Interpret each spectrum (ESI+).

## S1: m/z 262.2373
56.0503[15%] <C3H6N+>
57.0706[12%] <C4H9+>
58.0659[8%] <C3H8N+>
60.0451[3%] <C2H6NO+>
71.0861[3%] <C5H11+>
74.0606[14%] <C3H8NO+>
88.0761[63%] <C4H10NO+>
118.0863[10%] <C5H12NO2+>
122.0812[8%] <C4H12NO3+>
214.2162[72%] <C13H28NO+>
262.2371[100%] <C14H32NO3+ precursor>
What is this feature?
The ion is C14H32NO3+. Energy setting: 27.5.

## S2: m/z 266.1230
55.0551[7%] <C4H7+>
81.0703[20%] <C6H9+>
87.0080[100%] <C3H3O3+>
99.0806[5%] <C6H11O+>
105.0184[41%] <C3H5O4+>
109.0650[14%] <C7H9O+>
127.0751[17%] <C7H11O2+>
145.0857[6%] <C7H13O3+>
231.0857[44%] <C10H15O6+>
Which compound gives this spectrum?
Ion C10H20NO7+, likely [M+NH4]+ of C10H16O7; structure open. Energy setting: 27.5.

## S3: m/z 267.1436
69.0705[100%] <C5H9+>
85.0289[13%] <C4H5O2+>
87.0809[43%] <C5H11O+>
105.0912[13%] <C5H13O2+>
120.0443[5%]
What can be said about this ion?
Ion C11H23O7+, likely [M+H]+ of C11H22O7; structure open. Energy setting: 27.5.

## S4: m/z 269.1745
55.0550[24%] <C4H7+>
57.0343[45%] <C3H5O+>
67.0549[70%] <C5H7+>
69.0705[36%] <C5H9+>
79.0547[54%] <C6H7+>
81.0704[100%] <C6H9+>
83.0496[11%] <C5H7O+>
83.0860[14%] <C6H11+>
91.0545[24%] <C7H7+>
93.0702[60%] <C7H9+>
95.0860[31%] <C7H11+>
97.0650[18%] <C6H9O+>
105.0703[18%] <C8H9+>
107.0493[12%] <C7H7O+>
107.0858[36%] <C8H11+>
121.1011[17%] <C9H13+>
131.0492[25%] <C9H7O+>
131.0851[14%] <C10H11+>
133.1010[13%] <C10H13+>
149.1320[26%] <C11H17+>
159.1167[14%] <C12H15+>
269.1740[44%] <C15H25O4+ precursor>
Best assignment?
The ion is C15H25O4+. Energy setting: 27.5.

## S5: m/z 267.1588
55.0550[14%] <C4H7+>
57.0343[8%] <C3H5O+>
57.0707[15%] <C4H9+>
67.0549[46%] <C5H7+>
69.0705[18%] <C5H9+>
79.0547[24%] <C6H7+>
81.0704[100%] <C6H9+>
83.0496[8%] <C5H7O+>
85.0654[8%] <C5H9O+>
91.0545[31%] <C7H7+>
93.0702[19%] <C7H9+>
95.0857[36%] <C7H11+>
97.0649[8%] <C6H9O+>
105.0701[41%] <C8H9+>
107.0859[12%] <C8H11+>
119.0855[35%] <C9H11+>
121.1012[17%] <C9H13+>
123.1168[16%] <C9H15+>
133.1010[8%] <C10H13+>
147.1166[38%] <C11H15+>
165.1273[9%] <C11H17O+>
267.1583[66%] <C15H23O4+ precursor>
What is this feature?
The ion is C15H23O4+. Energy setting: 27.5.

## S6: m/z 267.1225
57.0707[8%] <C4H9+>
81.0704[9%] <C6H9+>
91.0545[13%] <C7H7+>
105.0335[9%] <C7H5O+>
105.0701[12%] <C8H9+>
128.0618[12%] <C10H8+•>
129.0698[29%] <C10H9+>
131.0854[28%] <C10H11+>
141.0694[17%] <C11H9+>
142.0774[8%]
143.0851[8%] <C11H11+>
144.0566[18%] <C10H8O+•>
145.0648[10%] <C10H9O+>
157.0644[11%] <C11H9O+>
159.0800[41%] <C11H11O+>
161.0951[8%]
170.0720[13%] <C12H10O+•>
171.0797[9%] <C12H11O+>
187.0752[20%] <C12H11O2+>
189.0909[9%] <C12H13O2+>
204.0778[18%] <C12H12O3+•>
249.1114[100%] <C14H17O4+>
Which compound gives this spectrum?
Ion C14H19O5+, likely [M+H]+ of C14H18O5; structure open. Energy setting: 27.5.

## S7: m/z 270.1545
55.0550[10%] <C4H7+>
57.0343[5%] <C3H5O+>
61.0292[11%] <C2H5O2+>
69.0342[18%] <C4H5O+>
73.0654[50%] <C4H9O+>
81.0340[8%] <C5H5O+>
85.0289[100%] <C4H5O2+>
97.0286[23%] <C5H5O2+>
99.0442[5%] <C5H7O2+>
109.0287[8%] <C6H5O2+>
127.0388[16%] <C6H7O3+>
145.0494[22%] <C6H9O4+>
163.0597[8%]
Annotation?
Ion C10H24NO7+, likely [M+NH4]+ of C10H20O7; structure open. Energy setting: 27.5.
Chance of each structure for C10H20O7 [M+NH4]+: 8% 2,3-Butanediol glucoside, CC(O)C(C)OC1OC(CO)C(O)C(O)C1O; 5% 2-(3-hydroxybutoxy)-6-(hydroxymethyl)oxane-3,4,5-triol, CC(O)CCOC1OC(CO)C(O)C(O)C1O; 87% something else

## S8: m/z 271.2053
55.0550[10%] <C4H7+>
67.0548[10%] <C5H7+>
69.0704[10%] <C5H9+>
81.0703[19%] <C6H9+>
91.0546[10%] <C7H7+>
93.0702[20%] <C7H9+>
95.0857[23%] <C7H11+>
105.0700[27%] <C8H9+>
107.0494[18%] <C7H7O+>
107.0857[10%] <C8H11+>
109.1013[8%] <C8H13+>
117.0698[9%] <C9H9+>
119.0856[100%] <C9H11+>
121.1013[15%] <C9H13+>
145.1011[16%] <C11H13+>
157.1012[15%] <C12H13+>
159.1168[10%] <C12H15+>
169.1007[14%] <C13H13+>
171.1167[12%] <C13H15+>
177.1274[9%] <C12H17O+>
213.1636[12%] <C16H21+>
271.2053[22%] <C19H27O+ precursor>
Best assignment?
The ion is C19H27O+. Energy setting: 27.5.

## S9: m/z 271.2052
67.0549[17%] <C5H7+>
71.0499[12%] <C4H7O+>
79.0548[25%] <C6H7+>
81.0704[44%] <C6H9+>
91.0546[36%] <C7H7+>
93.0702[100%] <C7H9+>
95.0496[12%] <C6H7O+>
95.0858[33%] <C7H11+>
105.0701[43%] <C8H9+>
107.0493[17%] <C7H7O+>
107.0859[21%] <C8H11+>
109.0651[15%] <C7H9O+>
117.0698[14%] <C9H9+>
119.0856[72%] <C9H11+>
121.1012[47%] <C9H13+>
131.0853[18%] <C10H11+>
133.1012[12%] <C10H13+>
137.0958[12%] <C9H13O+>
145.1011[19%] <C11H13+>
157.1011[26%] <C12H13+>
159.1165[22%] <C12H15+>
213.1640[13%] <C16H21+>
Best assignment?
The ion is C19H27O+. Energy setting: 27.5.

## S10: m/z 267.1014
57.0707[26%]
67.0550[18%] <C5H7+>
81.0703[24%] <C6H9+>
91.0546[22%] <C7H7+>
95.0494[14%] <C6H7O+>
95.0857[14%]
98.9755[15%]
105.0702[21%] <C8H9+>
107.0494[57%] <C7H7O+>
111.0441[18%] <C6H7O2+>
121.0284[74%] <C7H5O2+>
121.0648[49%] <C8H9O+>
131.0490[100%] <C9H7O+>
145.0647[51%] <C10H9O+>
206.0727[15%] <C15H10O+•>
207.0802[23%] <C15H11O+>
224.0825[20%] <C15H12O2+•>
234.0668[20%] <C16H10O2+•>
235.0748[15%] <C16H11O2+>
239.1061[49%] <C16H15O2+>
252.0776[15%] <C16H12O3+•>
267.1009[93%] <C17H15O3+ precursor>
Annotation?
The ion is C17H15O3+. Energy setting: 27.5.

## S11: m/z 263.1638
81.0704[10%] <C6H9+>
83.0498[10%] <C5H7O+>
88.0763[12%]
91.0546[12%] <C7H7+>
93.0703[8%] <C7H9+>
95.0496[9%] <C6H7O+>
105.0701[20%] <C8H9+>
107.0859[12%] <C8H11+>
119.0856[27%] <C9H11+>
121.0648[7%] <C8H9O+>
133.1010[18%] <C10H13+>
135.0805[16%] <C9H11O+>
143.0855[8%] <C11H11+>
147.0802[20%] <C10H11O+>
159.1167[7%] <C12H15+>
161.0955[22%] <C11H13O+>
189.0909[11%] <C12H13O2+>
207.1011[10%] <C12H15O3+>
214.2158[8%]
215.2205[10%]
245.1526[8%]
263.1637[100%] <C16H23O3+ precursor>
Identity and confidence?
The ion is C16H23O3+. Energy setting: 27.5.

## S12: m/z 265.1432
67.0548[23%] <C5H7+>
69.0341[34%] <C4H5O+>
91.0544[50%] <C7H7+>
93.0705[39%] <C7H9+>
95.0497[45%] <C6H7O+>
105.0701[76%] <C8H9+>
109.0649[26%] <C7H9O+>
119.0855[100%] <C9H11+>
121.0647[51%] <C8H9O+>
123.0803[30%] <C8H11O+>
129.0698[22%] <C10H9+>
131.0854[41%] <C10H11+>
135.0805[62%] <C9H11O+>
147.0808[33%] <C10H11O+>
159.0802[32%] <C11H11O+>
159.1159[43%]
161.0960[22%] <C11H13O+>
175.0754[53%] <C11H11O2+>
175.1115[32%] <C12H15O+>
187.1114[24%] <C13H15O+>
247.1316[35%]
265.1430[46%] <C15H21O4+ precursor>
Identity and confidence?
The ion is C15H21O4+. Energy setting: 27.5.

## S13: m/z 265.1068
55.0550[8%] <C4H7+>
67.0549[9%] <C5H7+>
69.0705[9%] <C5H9+>
79.0548[8%] <C6H7+>
81.0705[20%] <C6H9+>
91.0547[9%] <C7H7+>
93.0703[11%] <C7H9+>
95.0858[14%] <C7H11+>
105.0701[8%] <C8H9+>
107.0859[12%] <C8H11+>
109.1014[11%] <C8H13+>
115.0543[38%] <C9H7+>
117.0699[50%] <C9H9+>
119.0857[8%] <C9H11+>
145.0647[100%] <C10H9O+>
155.0601[13%]
156.0568[29%] <C11H8O+•>
173.0594[73%] <C11H9O2+>
190.0621[42%] <C11H10O3+•>
203.0697[8%] <C12H11O3+>
205.0856[47%] <C12H13O3+>
217.0856[44%] <C13H13O3+>
Annotation?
The ion is C14H17O5+. Energy setting: 27.5.

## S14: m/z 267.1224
83.0496[17%] <C5H7O+>
95.0494[9%] <C6H7O+>
105.0702[9%] <C8H9+>
107.0493[10%] <C7H7O+>
123.0441[16%] <C7H7O2+>
129.0699[9%] <C10H9+>
133.0646[9%] <C9H9O+>
136.0152[12%] <C7H4O3+•>
154.0259[23%] <C7H6O4+•>
155.0334[9%] <C7H7O4+>
161.0959[14%] <C11H13O+>
170.0570[16%] <C8H10O4+•>
182.0206[32%] <C8H6O5+•>
183.0651[21%] <C9H11O4+>
189.0904[9%] <C12H13O2+>
197.0442[100%] <C9H9O5+>
200.0315[18%]
217.0854[13%] <C13H13O3+>
219.0648[16%] <C12H11O4+>
234.0882[11%] <C13H14O4+•>
249.1118[13%] <C14H17O4+>
267.1223[14%] <C14H19O5+ precursor>
Which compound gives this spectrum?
Ion C14H19O5+, likely [M+H]+ of C14H18O5; structure open. Energy setting: 27.5.

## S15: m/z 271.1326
91.0546[24%] <C7H7+>
107.0494[55%] <C7H7O+>
119.0856[23%] <C9H11+>
132.0570[10%] <C9H8O+•>
137.0596[22%] <C8H9O2+>
147.0803[100%] <C10H11O+>
271.1325[10%] <C17H19O3+ precursor>
Annotation?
Level 3: related to the [M+H]+ ion of 4-Methoxy-3-[(4-methoxyphenoxy)methyl]benzaldehyde, COc1ccc(OCc2cc(C=O)ccc2OC)cc1, with +CH2 -O (-1.9793 Da). 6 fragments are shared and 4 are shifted. Likely C17H18O3, observed as [M+H]+. Treat the relationship as a lead only. Energy setting: 27.5.

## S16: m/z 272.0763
79.0547[6%] <C6H7+>
91.0546[15%] <C7H7+>
107.0495[12%] <C7H7O+>
117.0335[4%] <C8H5O+>
119.0492[21%] <C8H7O+>
123.0442[14%] <C7H7O2+>
135.0439[29%] <C8H7O2+>
145.0284[16%] <C9H5O2+>
147.0439[23%] <C9H7O2+>
163.0388[100%] <C9H7O3+>
175.0388[6%] <C10H7O3+>
191.0336[67%] <C10H7O4+>
209.0448[6%] <C10H9O5+>
219.0285[30%] <C11H7O5+>
237.0388[18%] <C11H9O6+>
What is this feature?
Ion C11H14NO7+, likely [M+NH4]+ of C11H10O7; structure open. Energy setting: 27.5.

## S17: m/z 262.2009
55.0550[39%] <C4H7+>
81.0704[18%] <C6H9+>
83.0496[20%] <C5H7O+>
83.0861[36%] <C6H11+>
93.0703[17%] <C7H9+>
95.0495[20%] <C6H7O+>
95.0859[12%] <C7H11+>
97.0649[16%] <C6H9O+>
105.0701[16%] <C8H9+>
107.0858[27%] <C8H11+>
109.0651[31%] <C7H9O+>
109.1014[22%] <C8H13+>
111.0806[11%] <C7H11O+>
121.1012[31%] <C9H13+>
131.0856[12%] <C10H11+>
133.1011[47%] <C10H13+>
147.1166[11%] <C11H15+>
151.1118[31%] <C10H15O+>
167.1428[35%] <C11H19O+>
173.1322[18%] <C13H17+>
191.1425[14%] <C13H19O+>
209.1534[100%] <C13H21O2+>
What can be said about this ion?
Ion C13H28NO4+, likely [M+NH4]+ of C13H24O4; structure open. Energy setting: 27.5.

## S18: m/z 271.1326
107.0493[100%] <C7H7O+>
151.0751[5%] <C9H11O2+>
165.0907[10%] <C10H13O2+>
What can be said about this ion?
The ion is C17H19O3+. Energy setting: 27.5.

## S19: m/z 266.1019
60.0451[12%] <C2H6NO+>
70.0293[4%] <C3H4NO+>
88.0397[69%] <C3H6NO2+>
91.0546[100%] <C7H7+>
102.0552[82%] <C4H8NO2+>
148.0602[29%] <C5H10NO4+>
220.0965[4%] <C12H14NO3+>
What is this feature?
Ion C13H16NO5+, likely [M+H]+ of C13H15NO5; structure open. Class: Carboxylic acids and derivatives. Energy setting: 27.5.

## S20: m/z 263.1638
67.0549[13%] <C5H7+>
79.0547[7%] <C6H7+>
81.0703[22%] <C6H9+>
83.0497[7%] <C5H7O+>
91.0546[16%] <C7H7+>
93.0703[12%] <C7H9+>
95.0493[5%] <C6H7O+>
104.9926[13%]
105.0701[24%] <C8H9+>
107.0857[14%] <C8H11+>
119.0857[34%] <C9H11+>
133.1012[21%] <C10H13+>
135.0803[17%] <C9H11O+>
143.0855[13%] <C11H11+>
147.0806[25%] <C10H11O+>
157.1014[6%] <C12H13+>
159.1168[6%] <C12H15+>
161.0958[21%] <C11H13O+>
189.0912[6%] <C12H13O2+>
203.1428[11%] <C14H19O+>
207.1015[8%] <C12H15O3+>
263.1636[100%] <C16H23O3+ precursor>
What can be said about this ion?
The ion is C16H23O3+. Energy setting: 27.5.

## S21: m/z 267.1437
69.0705[100%] <C5H9+>
85.0289[11%] <C4H5O2+>
87.0809[31%] <C5H11O+>
105.0912[9%] <C5H13O2+>
177.0543[6%]
Identity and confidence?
Ion C11H23O7+, likely [M+H]+ of C11H22O7; structure open. Energy setting: 27.5.

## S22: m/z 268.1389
69.0341[5%] <C4H5O+>
71.0498[89%] <C4H7O+>
85.0290[18%] <C4H5O2+>
89.0602[100%] <C4H9O2+>
97.0286[4%] <C5H5O2+>
136.0616[5%]
What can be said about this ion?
Ion C10H22NO7+, likely [M+NH4]+ of C10H18O7; structure open. Energy setting: 27.5.
Chance of each structure for C10H18O7 [M+NH4]+: 5% CC(=O)CCOC1OC(CO)C(O)C(O)C1O (in silico); 4% 3,4-epoxybutyl-alpha-glucopyranoside, OCC1OC(OCCC2CO2)C(O)C(O)C1O; 3% CC(=O)C(C)OC1OC(CO)C(O)C(O)C1O (in silico); 88% something else

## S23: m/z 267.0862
111.0443[5%] <C6H7O2+>
121.0285[100%] <C7H5O2+>
249.0750[5%] <C13H13O5+>
Best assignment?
The ion is C13H15O6+. Energy setting: 27.5.

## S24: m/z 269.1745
55.0550[18%] <C4H7+>
57.0343[33%] <C3H5O+>
67.0549[51%] <C5H7+>
69.0705[33%] <C5H9+>
79.0547[39%] <C6H7+>
81.0704[68%] <C6H9+>
83.0860[13%] <C6H11+>
91.0548[23%] <C7H7+>
93.0702[57%] <C7H9+>
95.0859[27%] <C7H11+>
105.0704[21%] <C8H9+>
107.0494[100%] <C7H7O+>
107.0859[27%] <C8H11+>
121.0648[63%] <C8H9O+>
121.1012[14%] <C9H13+>
131.0491[44%] <C9H7O+>
149.0596[43%]
149.1326[20%] <C11H17+>
223.0746[14%]
226.0621[95%]
254.0566[39%]
269.1741[28%] <C15H25O4+ precursor>
What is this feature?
The ion is C15H25O4+. Energy setting: 27.5.

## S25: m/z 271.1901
55.0551[60%] <C4H7+>
56.9655[26%]
57.0342[29%] <C3H5O+>
67.0550[73%] <C5H7+>
69.0706[40%] <C5H9+>
71.0497[20%] <C4H7O+>
79.0547[33%] <C6H7+>
81.0704[100%] <C6H9+>
83.0859[19%] <C6H11+>
91.0546[31%] <C7H7+>
93.0701[32%] <C7H9+>
95.0493[17%] <C6H7O+>
95.0858[95%] <C7H11+>
97.0650[19%] <C6H9O+>
105.0702[25%] <C8H9+>
107.0856[8%] <C8H11+>
109.1015[38%] <C8H13+>
119.0857[34%] <C9H11+>
133.1010[16%] <C10H13+>
150.9910[8%]
161.1327[15%] <C12H17+>
271.1896[66%] <C15H27O4+ precursor>
Which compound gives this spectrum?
The ion is C15H27O4+. Energy setting: 27.5.

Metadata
Source given for the study: Cercis glabra
Instrument: Q Exactive
Study: Reference metabolome of Cercis glabra, several tissues, redundant spectra removed
